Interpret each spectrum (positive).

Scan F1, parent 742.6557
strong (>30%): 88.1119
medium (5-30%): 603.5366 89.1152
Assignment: The ion is best explained as C44H88NO7+. RT 14.9 min. CE 30.
Peak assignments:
  88.1119: C5H14N+

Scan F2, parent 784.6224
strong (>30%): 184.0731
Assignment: Composition C45H87NO7P+; not identified further. (p = 0.98). RT 14.9 min. CE 30.
Peak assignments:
  184.0731: C5H15NO4P+

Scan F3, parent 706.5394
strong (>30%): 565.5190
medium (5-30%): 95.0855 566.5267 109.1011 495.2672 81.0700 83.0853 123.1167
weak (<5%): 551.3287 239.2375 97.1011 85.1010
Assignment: Lipid: PE 33:0 (C38H76NO8P, [M+H]+). RT 14.9 min. CE 30.
Peak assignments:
  81.0700: C6H9+
  83.0853: C6H11+
  85.1010: C6H13+
  95.0855: C7H11+
  97.1011: C7H13+
  109.1011: C8H13+
  123.1167: C9H15+
  565.5190: C36H69O4+

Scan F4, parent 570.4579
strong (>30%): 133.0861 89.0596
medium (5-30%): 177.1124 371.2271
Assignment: Likely formula C29H60O9 ([M+NH4]+, ion C29H64NO9+). Likely class: Organooxygen compounds. (p = 0.96). RT 14.9 min. CE 30.
Possible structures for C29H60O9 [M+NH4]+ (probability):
  CCCCCCCCCCCC(C)OCCOCCOCCOCCOCCOCCOCCOCCO 26%
  CCCCCCCCCCCCCOCCOCCOCCOCCOCCOCCOCCOCCO 14%
  CCCCCCCCCCC(CC)OCCOCCOCCOCCOCCOCCOCCOCCO (in silico) 4%
  CCCCCCC(CCCCCC)OCCOCCOCCOCCOCCOCCOCCOCCO (in silico) 3%
  other 53%
Peak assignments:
  89.0596: C4H9O2+
  133.0861: C6H13O3+
  177.1124: C8H17O4+
  371.2271: C16H35O9+

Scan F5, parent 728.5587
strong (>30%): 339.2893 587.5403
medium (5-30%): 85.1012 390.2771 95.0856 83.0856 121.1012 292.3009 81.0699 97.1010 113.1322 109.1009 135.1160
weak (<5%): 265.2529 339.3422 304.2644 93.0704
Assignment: [M+H]+ of PE O-36:3, C41H78NO7P. (p = 0.95). RT 14.9 min. CE 30.
Peak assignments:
  81.0699: C6H9+
  83.0856: C6H11+
  85.1012: C6H13+
  93.0704: C7H9+
  95.0856: C7H11+
  97.1010: C7H13+
  109.1009: C8H13+
  113.1322: C8H17+
  121.1012: C9H13+
  135.1160: C10H15+
  265.2529: C18H33O+
  339.2893: C21H39O3+
  390.2771: C20H41NO4P+
  587.5403: C39H71O3+

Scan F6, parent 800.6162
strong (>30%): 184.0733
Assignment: Likely formula C45H86NO8P ([M+H]+, ion C45H87NO8P+). Likely class: Glycerophospholipids. (p = 0.98). RT 14.9 min. CE 30.
Peak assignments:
  184.0733: C5H15NO4P+

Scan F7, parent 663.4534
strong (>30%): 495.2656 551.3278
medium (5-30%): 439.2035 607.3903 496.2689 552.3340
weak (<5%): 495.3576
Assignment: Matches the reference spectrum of Tris(2,4-di-tert-butylphenyl)phosphate. Formula C42H63O4P, ion [M+H]+, structure CC(C)(C)c1ccc(OP(=O)(Oc2ccc(C(C)(C)C)cc2C(C)(C)C)Oc2ccc(C(C)(C)C)cc2C(C)(C)C)c(C(C)(C)C)c1. Compound class: Organic phosphoric acids and derivatives. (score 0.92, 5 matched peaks). RT 14.9 min. CE 30.
Peak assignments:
  439.2035: C26H32O4P+
  495.2656: C30H40O4P+
  551.3278: C34H48O4P+
  607.3903: C38H56O4P+ (C4H8 lost)

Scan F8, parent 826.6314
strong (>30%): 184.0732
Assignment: Likely formula C47H88NO8P ([M+H]+, ion C47H89NO8P+). (p = 0.99). RT 14.9 min. CE 30.
Peak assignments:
  184.0732: C5H15NO4P+

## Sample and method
Sample origin: Caenorhabditis elegans
Acquired on: Thermo Orbitrap ID-X Tribrid
Sample metadata: method: positive mode lipidomics, C18; medium: NGM plates with OP50, 51 mM NaCl; time: day 1 adult; genotype: wild type; material: whole worms (day 1 adults); sample source: C.Elegans tissue
Study: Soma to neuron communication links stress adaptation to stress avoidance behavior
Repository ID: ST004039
